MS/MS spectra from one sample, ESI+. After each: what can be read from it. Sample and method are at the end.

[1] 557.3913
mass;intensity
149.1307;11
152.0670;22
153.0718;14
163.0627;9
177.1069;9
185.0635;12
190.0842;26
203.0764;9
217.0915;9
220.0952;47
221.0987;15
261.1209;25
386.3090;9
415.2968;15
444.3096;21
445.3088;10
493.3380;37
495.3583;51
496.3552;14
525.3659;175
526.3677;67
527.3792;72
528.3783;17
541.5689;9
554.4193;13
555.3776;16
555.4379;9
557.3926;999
C31H54N2NaO5+; most likely C31H54N2O5 as [M+Na]+. No structure assigned. (p = 0.95). Retention time: 482 s.
Ranked candidates for C31H54N2O5 [M+Na]+: 0.33 CCCCCCCCCC(C)=CC(CC=CCCC(=O)N(C)C(COC)C(=O)N1CCCC1C(C)=O)OC; 0.67 other
Annotated peaks: 152.0670: C6H11NNaO2+; 190.0842: C9H13NNaO2+; 261.1209: C12H18N2NaO3+; 525.3659: C30H50N2NaO4+ loss of CH4O; 527.3792: C30H52N2NaO4+ loss of CH2O; 557.3926: C31H54N2NaO5+ precursor

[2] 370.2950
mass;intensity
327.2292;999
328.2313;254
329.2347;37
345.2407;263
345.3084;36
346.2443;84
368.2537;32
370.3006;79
No confident match or formula. Retention time: 485 s.

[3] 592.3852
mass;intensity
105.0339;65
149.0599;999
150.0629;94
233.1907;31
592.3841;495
C33H54NO8+; most likely C33H50O8 as [M+NH4]+. No structure assigned. Likely class: Benzene and substituted derivatives. (p = 0.99). Retention time: 487 s.
Ranked candidates for C33H50O8 [M+NH4]+: 0.16 CCCCCCCCc1ccc(OCCOCCOCCOCCOCCOCCOC(=O)c2ccccc2)cc1; 0.15 CC(C)(C)CC(C)(C)c1ccc(OCCOCCOCCOCCOCCOCCOC(=O)c2ccccc2)cc1 (in silico); 0.69 other
Annotated peaks: 105.0339: C7H5O+; 149.0599: C9H9O2+; 592.3841: C33H54NO8+ precursor

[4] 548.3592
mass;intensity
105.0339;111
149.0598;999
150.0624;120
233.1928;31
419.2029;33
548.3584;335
C31H50NO7+; most likely C31H46O7 as [M+NH4]+. No structure assigned. Likely class: Benzene and substituted derivatives. (p = 0.99). Retention time: 493 s.
Ranked candidates for C31H46O7 [M+NH4]+: 0.16 CC(C)(C)CC(C)(C)c1ccc(OCCOCCOCCOCCOCCOC(=O)c2ccccc2)cc1 (in silico); 0.14 CCCCCCCCc1ccc(OCCOCCOCCOCCOCCOC(=O)c2ccccc2)cc1; 0.70 other
Annotated peaks: 105.0339: C7H5O+; 149.0598: C9H9O2+; 548.3584: C31H50NO7+ precursor

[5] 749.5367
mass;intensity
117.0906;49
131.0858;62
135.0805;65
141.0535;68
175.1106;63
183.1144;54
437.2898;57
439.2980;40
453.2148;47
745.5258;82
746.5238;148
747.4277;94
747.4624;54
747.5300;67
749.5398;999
Unassigned. Retention time: 494 s.

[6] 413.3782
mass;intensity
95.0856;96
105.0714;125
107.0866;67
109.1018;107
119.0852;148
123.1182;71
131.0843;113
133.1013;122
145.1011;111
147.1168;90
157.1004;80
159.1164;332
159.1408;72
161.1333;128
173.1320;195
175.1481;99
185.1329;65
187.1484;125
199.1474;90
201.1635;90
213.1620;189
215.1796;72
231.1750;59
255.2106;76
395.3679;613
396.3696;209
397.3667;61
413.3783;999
Ion formula C29H49O+; adduct and structure open. Likely class: Steroids and steroid derivatives. (p = 0.99). Retention time: 541 s.
Annotated peaks: 95.0856: C7H11+; 109.1018: C8H13+; 119.0852: C9H11+; 133.1013: C10H13+; 145.1011: C11H13+; 147.1168: C11H15+; 157.1004: C12H13+; 159.1164: C12H15+; 161.1333: C12H17+; 173.1320: C13H17+; 175.1481: C13H19+; 185.1329: C14H17+; 187.1484: C14H19+; 199.1474: C15H19+; 201.1635: C15H21+; 215.1796: C16H23+; 231.1750: C16H23O+; 255.2106: C19H27+; 395.3679: C29H47+ loss of H2O; 413.3783: C29H49O+ precursor

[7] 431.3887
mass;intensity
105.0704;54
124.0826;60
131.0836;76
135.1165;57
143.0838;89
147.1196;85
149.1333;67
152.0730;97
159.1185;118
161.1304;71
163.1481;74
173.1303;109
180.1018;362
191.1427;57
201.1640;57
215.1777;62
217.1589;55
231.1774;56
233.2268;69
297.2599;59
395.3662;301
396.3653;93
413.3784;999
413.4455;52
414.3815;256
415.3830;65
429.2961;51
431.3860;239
Ion formula C29H51O2+; adduct and structure open. (p = 0.99). Retention time: 543 s.
Annotated peaks: 105.0704: C8H9+; 135.1165: C10H15+; 149.1333: C11H17+; 163.1481: C12H19+; 191.1427: C13H19O+; 201.1640: C15H21+; 217.1589: C15H21O+; 233.2268: C17H29+; 395.3662: C29H47+ loss of 2 H2O; 413.3784: C29H49O+ loss of H2O; 431.3860: C29H51O2+ precursor

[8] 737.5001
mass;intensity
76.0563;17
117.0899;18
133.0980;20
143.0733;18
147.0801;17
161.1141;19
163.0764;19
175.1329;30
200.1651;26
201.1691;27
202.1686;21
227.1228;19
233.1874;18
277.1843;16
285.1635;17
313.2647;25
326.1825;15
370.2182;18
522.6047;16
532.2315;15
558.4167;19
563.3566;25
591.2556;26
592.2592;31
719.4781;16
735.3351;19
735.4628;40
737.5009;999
Unassigned. Retention time: 545 s.

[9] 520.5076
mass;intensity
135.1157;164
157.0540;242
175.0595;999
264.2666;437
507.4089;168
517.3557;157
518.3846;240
Level 3: Cer 18:1;O2/16:0 | C34H67NO3 | [M+H-H2O]+. Retention time: 550 s.
Annotated peaks: 135.1157: C10H15+; 264.2666: C18H34N+

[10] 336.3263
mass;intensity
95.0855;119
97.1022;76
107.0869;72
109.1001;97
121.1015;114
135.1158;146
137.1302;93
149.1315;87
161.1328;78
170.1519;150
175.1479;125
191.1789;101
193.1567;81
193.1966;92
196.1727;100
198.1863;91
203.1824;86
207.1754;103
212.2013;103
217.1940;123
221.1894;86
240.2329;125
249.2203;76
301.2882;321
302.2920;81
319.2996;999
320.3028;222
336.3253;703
Best ion formula, uncertain: C22H42NO+. (p = 0.84). Retention time: 559 s.
Annotated peaks: 95.0855: C7H11+; 97.1022: C7H13+; 109.1001: C8H13+; 121.1015: C9H13+; 135.1158: C10H15+; 149.1315: C11H17+; 161.1328: C12H17+; 175.1479: C13H19+; 191.1789: C14H23+; 198.1863: C12H24NO+; 207.1754: C14H23O+; 212.2013: C13H26NO+; 221.1894: C15H25O+; 240.2329: C15H30NO+ loss of C7H12; 249.2203: C17H29O+ loss of C5H13N; 301.2882: C22H37+ loss of H2O + NH3; 319.2996: C22H39O+ loss of NH3; 336.3253: C22H42NO+ precursor

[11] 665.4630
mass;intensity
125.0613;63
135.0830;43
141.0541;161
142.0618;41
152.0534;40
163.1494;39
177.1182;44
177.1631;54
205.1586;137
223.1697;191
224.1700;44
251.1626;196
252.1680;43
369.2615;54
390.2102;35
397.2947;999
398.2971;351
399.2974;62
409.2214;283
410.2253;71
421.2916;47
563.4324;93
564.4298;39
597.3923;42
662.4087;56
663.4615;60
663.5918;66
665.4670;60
No confident match or formula. Retention time: 624 s.

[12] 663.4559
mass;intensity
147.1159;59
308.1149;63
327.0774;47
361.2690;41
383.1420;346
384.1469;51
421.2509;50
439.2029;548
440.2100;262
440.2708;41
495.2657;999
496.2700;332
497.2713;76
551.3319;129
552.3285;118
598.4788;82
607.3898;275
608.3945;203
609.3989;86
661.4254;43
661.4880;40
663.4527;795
Level 2: Tris(2,4-di-tert-butylphenyl)phosphate | C42H63O4P | [M+H]+ | CC(C)(C)c1ccc(OP(=O)(Oc2ccc(C(C)(C)C)cc2C(C)(C)C)Oc2ccc(C(C)(C)C)cc2C(C)(C)C)c(C(C)(C)C)c1. Class: Organic phosphoric acids and derivatives. Retention time: 673 s.
Annotated peaks: 327.0774: C18H16O4P+; 383.1420: C22H24O4P+; 439.2029: C26H32O4P+; 440.2100: C26H33O4P+•; 495.2657: C30H40O4P+; 551.3319: C34H48O4P+; 607.3898: C38H56O4P+ loss of C4H8; 608.3945: C38H57O4P+•; 663.4527: C42H64O4P+ precursor

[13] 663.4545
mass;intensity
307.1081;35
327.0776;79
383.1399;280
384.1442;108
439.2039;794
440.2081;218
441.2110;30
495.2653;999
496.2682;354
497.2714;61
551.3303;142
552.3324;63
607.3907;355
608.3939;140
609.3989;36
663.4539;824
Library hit: Tris(2,4-di-tert-butylphenyl)phosphate; C42H63O4P; [M+H]+; CC(C)(C)c1ccc(OP(=O)(Oc2ccc(C(C)(C)C)cc2C(C)(C)C)Oc2ccc(C(C)(C)C)cc2C(C)(C)C)c(C(C)(C)C)c1. (Organic phosphoric acids and derivatives). Retention time: 676 s.
Annotated peaks: 327.0776: C18H16O4P+; 383.1399: C22H24O4P+; 439.2039: C26H32O4P+; 495.2653: C30H40O4P+; 551.3303: C34H48O4P+; 607.3907: C38H56O4P+ loss of C4H8; 663.4539: C42H64O4P+ precursor

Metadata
Organism or sample type: Cyanobacteria
MS platform: maXis
Data set: Cyanobacteria Plate 32 33 34
Tags: cyanobacterial extracts
Accession: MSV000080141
